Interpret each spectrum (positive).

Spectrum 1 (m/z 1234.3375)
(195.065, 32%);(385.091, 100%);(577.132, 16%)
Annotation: Unknown. tR 334 s.

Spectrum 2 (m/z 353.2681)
(79.055, 25%) C6H7+;(81.070, 71%) C6H9+;(83.086, 6%) C6H11+;(91.054, 13%) C7H7+;(93.070, 50%) C7H9+;(95.086, 70%) C7H11+;(99.081, 5%) C6H11O+;(105.070, 17%) C8H9+;(107.086, 36%) C8H11+;(109.102, 36%) C8H13+;(117.070, 10%) C9H9+;(119.086, 12%) C9H11+;(121.101, 38%) C9H13+;(123.117, 17%) C9H15+;(131.086, 28%) C10H11+;(133.101, 16%) C10H13+;(135.117, 33%) C10H15+;(137.132, 10%) C10H17+;(145.101, 22%) C11H13+;(147.117, 19%) C11H15+;(149.132, 33%) C11H17+;(159.117, 17%) C12H15+;(161.132, 22%) C12H17+;(163.148, 27%) C12H19+;(173.132, 34%) C13H17+;(175.148, 6%) C13H19+;(177.164, 10%) C13H21+;(187.148, 16%) C14H19+;(215.180, 6%);(233.227, 6%) C17H29+;(243.210, 45%) C18H27+;(261.221, 100%) C18H29O+ loss of C3H8O3;(261.248, 5%);(279.233, 5%) C18H31O2+ loss of C3H6O2;(335.257, 14%);(353.267, 13%) C21H37O4+ (precursor)
Annotation: Ion formula C21H37O4+; adduct and structure open. tR 335 s.

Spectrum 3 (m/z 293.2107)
(79.055, 8%) C6H7+;(81.070, 12%) C6H9+;(83.050, 4%) C5H7O+;(91.055, 9%) C7H7+;(93.070, 15%) C7H9+;(95.049, 4%) C6H7O+;(95.086, 10%) C7H11+;(105.070, 15%) C8H9+;(107.049, 5%) C7H7O+;(107.086, 11%) C8H11+;(109.065, 6%) C7H9O+;(109.101, 7%) C8H13+;(117.070, 4%) C9H9+;(119.086, 12%) C9H11+;(121.065, 7%) C8H9O+;(121.101, 8%) C9H13+;(123.081, 5%) C8H11O+;(131.086, 16%) C10H11+;(133.101, 22%) C10H13+;(143.085, 4%) C11H11+;(145.101, 15%) C11H13+;(147.117, 16%) C11H15+;(149.096, 5%) C10H13O+;(151.112, 7%) C10H15O+;(157.101, 5%) C12H13+;(159.116, 8%) C12H15+;(163.112, 6%) C11H15O+;(173.096, 4%);(173.132, 7%) C13H17+;(219.138, 6%) C14H19O2+ loss of C4H10O;(239.180, 5%) C18H23+ loss of 3 H2O;(247.206, 4%) C17H27O+ loss of CH2O2;(257.189, 16%) C18H25O+ loss of 2 H2O;(275.200, 100%) C18H27O2+ loss of H2O;(293.210, 18%) C18H29O3+ (precursor)
Annotation: C18H29O3+; most likely C18H28O3 as [M+H]+. No structure assigned. tR 336 s.
Chance of each structure for C18H28O3 [M+H]+: 10-OPDA, CCC=CCC1C=CC(=O)C1CCCCCCCC(=O)O (0.08); 8-[3-oxo-2-[(E)-pent-2-enyl]cyclopenten-1-yl]octanoic acid, CCC=CCC1=C(CCCCCCCC(=O)O)CCC1=O (0.08); something else (0.84)

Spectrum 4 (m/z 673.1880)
(201.052, 5%) C10H10NaO3+;(216.076, 4%);(228.039, 4%);(229.047, 100%) C11H10NaO4+;(230.055, 33%) C11H11NaO4+•;(245.042, 7%) C11H10NaO5+;(260.065, 47%) C12H13NaO5+•;(313.068, 6%) C15H14NaO6+;(391.115, 12%) C21H20NaO6+;(435.104, 36%) C22H20NaO8+;(436.112, 11%);(467.131, 6%) C23H24NaO9+;(629.198, 5%) C33H34NaO11+ loss of CO2;(641.163, 13%) C33H30NaO12+ loss of CH4O;(673.188, 78%) C34H34NaO13+ (precursor)
Annotation: C34H34NaO13+; most likely C34H34O13 as [M+Na]+. No structure assigned. tR 338 s.

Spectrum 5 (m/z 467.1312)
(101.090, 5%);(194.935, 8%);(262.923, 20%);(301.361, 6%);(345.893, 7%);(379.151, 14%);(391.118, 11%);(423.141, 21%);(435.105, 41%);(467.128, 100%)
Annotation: Unassigned. tR 340 s.

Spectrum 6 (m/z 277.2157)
(79.055, 57%) C6H7+;(81.070, 33%) C6H9+;(83.086, 9%) C6H11+;(84.960, 6%);(91.055, 22%) C7H7+;(93.070, 100%) C7H9+;(95.050, 5%) C6H7O+;(95.086, 27%) C7H11+;(97.102, 6%) C7H13+;(105.070, 18%) C8H9+;(107.086, 58%) C8H11+;(109.101, 17%) C8H13+;(117.070, 6%) C9H9+;(119.086, 13%) C9H11+;(121.101, 58%) C9H13+;(131.085, 6%) C10H11+;(133.101, 25%) C10H13+;(135.117, 93%) C10H15+;(145.101, 6%) C11H13+;(147.117, 18%) C11H15+;(149.096, 6%) C10H13O+;(149.132, 35%) C11H17+;(157.101, 5%);(159.116, 10%);(161.096, 29%) C11H13O+;(161.132, 11%) C12H17+;(163.148, 7%) C12H19+;(171.117, 9%);(173.133, 5%) C13H17+;(175.112, 11%) C12H15O+;(185.133, 6%);(212.946, 15%);(217.158, 17%) C15H21O+ loss of C3H8O;(235.170, 6%) C15H23O2+ loss of C3H6;(259.205, 6%) C18H27O+ loss of H2O;(277.216, 61%) C18H29O2+ (precursor)
Annotation: Ion formula C18H29O2+; adduct and structure open. tR 344 s.

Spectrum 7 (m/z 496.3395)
(86.097, 27%) C5H12N+;(104.107, 97%) C5H14NO+;(125.000, 10%) C2H6O4P+;(184.073, 100%) C5H15NO4P+;(478.328, 10%) C24H49NO6P+ loss of H2O;(496.339, 11%) C24H51NO7P+ (precursor)
Annotation: Lipid: LPC 16:0 (C24H50NO7P, [M+H]+). tR 348 s.

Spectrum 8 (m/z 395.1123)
(131.050, 5%) C9H7O+;(159.044, 46%) C10H7O2+;(189.055, 92%) C11H9O3+;(191.070, 100%) C11H11O3+;(203.071, 9%) C12H11O3+;(205.049, 7%) C11H9O4+;(309.689, 5%);(309.720, 4%);(395.114, 7%) C22H19O7+ (precursor)
Annotation: Best ion formula, uncertain: C22H19O7+. tR 351 s.
Chance of each structure for C22H18O7 [M+H]+: COC1CC(=O)c2cccc3c2C12Oc1cccc4c1C(O3)(O2)C(OC)CC4=O (in silico) (0.10); something else (0.90)

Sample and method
Sample origin: Stachytarpheta cayennensis
Instrument: Q Exactive
Extract: methanol-water (4:1)
Latitude and longitude as deposited: 21.62 N, 158.01 W
Material: plant
Method: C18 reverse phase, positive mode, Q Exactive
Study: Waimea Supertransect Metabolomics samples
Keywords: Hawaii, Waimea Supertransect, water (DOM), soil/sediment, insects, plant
